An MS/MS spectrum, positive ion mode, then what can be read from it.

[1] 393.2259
79.0544:8[C6H7+] 81.0337:9[C5H5O+] 81.0700:13[C6H9+] 91.0542:8[C7H7+] 93.0699:11[C7H9+] 105.0700:9[C8H9+] 109.0649:20[C7H9O+] 119.0855:9[C9H11+] 121.0649:9[C8H9O+] 131.0855:8[C10H11+] 339.1955:12[C22H27O3+ (loss of 3 H2O)] 357.2065:9[C22H29O4+ (loss of 2 H2O)] 375.2162:10[C22H31O5+ (loss of H2O)] 393.2253:100[C22H33O6+ (precursor)]
-> Level 4: C22H33O6+. Retention 174 s.

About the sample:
Source given for the study: environmental samples
Acquired on: Q Exactive
Preparation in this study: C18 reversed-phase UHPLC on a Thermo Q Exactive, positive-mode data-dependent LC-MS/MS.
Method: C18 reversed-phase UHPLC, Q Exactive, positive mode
Study: EMP 500 Metabolomics
